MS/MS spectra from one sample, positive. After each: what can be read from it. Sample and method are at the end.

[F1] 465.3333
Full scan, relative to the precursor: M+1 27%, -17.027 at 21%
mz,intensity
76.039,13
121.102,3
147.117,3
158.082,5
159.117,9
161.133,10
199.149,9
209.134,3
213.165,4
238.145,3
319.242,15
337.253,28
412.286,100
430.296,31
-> Fragment formulas: 430.296 C26H40NO4+, 412.286 C26H38NO3+, 337.253 C24H33O+, 76.039 C2H6NO2+. Composition C26H45N2O5+; not identified further. Class: Steroids and steroid derivatives. Elutes at 5.3 min. Collision energy 30.
Candidates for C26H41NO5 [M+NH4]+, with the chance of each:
- CC(CCC(=O)NCC(=O)O)C1CCC2C3C(O)C=C4CC(O)CCC4(C)C3CCC12C 0.37
- other 0.63

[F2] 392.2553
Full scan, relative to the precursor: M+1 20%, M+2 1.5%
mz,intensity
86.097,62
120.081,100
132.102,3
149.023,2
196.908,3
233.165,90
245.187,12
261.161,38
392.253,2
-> Assigned ions: 233.165 C14H21N2O+, 120.081 C8H10N+. Composition C21H34N3O4+; not identified further. Class: Polypeptides. Elutes at 5.3 min. Collision energy 30.

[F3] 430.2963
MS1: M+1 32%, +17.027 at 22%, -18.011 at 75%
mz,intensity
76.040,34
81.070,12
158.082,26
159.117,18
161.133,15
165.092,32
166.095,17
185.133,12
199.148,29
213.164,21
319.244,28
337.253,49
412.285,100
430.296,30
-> Peaks explained: 412.285 C26H38NO3+, 337.253 C24H33O+. Composition C26H40NO4+; not identified further. Class: Steroids and steroid derivatives. Elutes at 5.3 min. Collision energy 30.

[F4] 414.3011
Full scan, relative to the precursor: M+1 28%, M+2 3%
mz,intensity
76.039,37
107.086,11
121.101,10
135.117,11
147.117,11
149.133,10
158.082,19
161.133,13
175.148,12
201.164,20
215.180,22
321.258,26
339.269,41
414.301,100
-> Assigned ions: 339.269 C24H35O+, 321.258 C24H33+, 215.180 C16H23+, 76.039 C2H6NO2+. Composition C26H40NO3+; not identified further. Class: Steroids and steroid derivatives. Possibly formed in the source. Elutes at 5.3 min. Collision energy 30.

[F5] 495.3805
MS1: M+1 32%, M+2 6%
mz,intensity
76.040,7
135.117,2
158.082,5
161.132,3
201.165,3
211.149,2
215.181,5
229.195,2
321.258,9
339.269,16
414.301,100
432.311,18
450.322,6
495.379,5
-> C28H51N2O5+; most likely C28H47NO5 as [M+NH4]+. No structure assigned. Class: Steroids and steroid derivatives. Elutes at 5.3 min. Collision energy 30.
Candidates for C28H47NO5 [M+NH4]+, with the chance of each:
- CCOC(=O)CNC(=O)CCC(C)C1CCC2C3CCC4CC(O)CCC4(C)C3CC(O)C12C 0.06
- CCOC(=O)CNC(=O)CCC(C)C1CCC2C3C(O)CC4CC(O)CCC4(C)C3CCC12C 0.06
- CCOC1CCC2(C)C(C1)CC(O)C1C2CCC2(C)C(C(C)CCC(=O)NCC(=O)O)CCC12 (in silico) 0.03
- other 0.85

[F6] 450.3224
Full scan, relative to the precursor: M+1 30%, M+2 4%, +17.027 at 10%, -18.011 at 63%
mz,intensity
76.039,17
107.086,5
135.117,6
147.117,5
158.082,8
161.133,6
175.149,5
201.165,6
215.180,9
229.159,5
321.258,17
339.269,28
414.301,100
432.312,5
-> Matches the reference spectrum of Glycoursodeoxycholic acid. Formula C26H43NO5, ion [M+H]+, structure CC(CCC(=O)NCC(=O)O)C1CCC2C3C(O)CC4CC(O)CCC4(C)C3CCC12C. The isomer glycodeoxycholic acid (CC(CCC(=O)NCC(=O)O)C1CCC2C3CCC4CC(O)CCC4(C)C3CC(O)C12C) fits about as well. Compound class: Steroids and steroid derivatives. Elutes at 5.3 min. Collision energy 30.

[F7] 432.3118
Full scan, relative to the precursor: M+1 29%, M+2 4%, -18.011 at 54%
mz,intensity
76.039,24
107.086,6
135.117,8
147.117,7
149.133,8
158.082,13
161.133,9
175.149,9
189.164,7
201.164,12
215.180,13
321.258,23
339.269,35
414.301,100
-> Fragment formulas: 414.301 C26H40NO3+, 339.269 C24H35O+, 321.258 C24H33+, 215.180 C16H23+, 158.082 C7H12NO3+, 76.039 C2H6NO2+. Composition C26H42NO4+; not identified further. Class: Steroids and steroid derivatives. Elutes at 5.3 min. Collision energy 30.

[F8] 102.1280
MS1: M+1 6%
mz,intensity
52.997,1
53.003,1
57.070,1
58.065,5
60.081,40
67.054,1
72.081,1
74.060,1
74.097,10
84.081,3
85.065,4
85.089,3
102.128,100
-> Composition C6H16N+; not identified further. Elutes at 5.3 min. Collision energy 30.

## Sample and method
Sample origin: Homo sapiens
Acquired on: Thermo Q Exactive Plus Orbitrap
Time: time point 3
Method: HILIC, positive mode
Material: jejunum lumen supernatant
Run details: factor: Time point 3
Data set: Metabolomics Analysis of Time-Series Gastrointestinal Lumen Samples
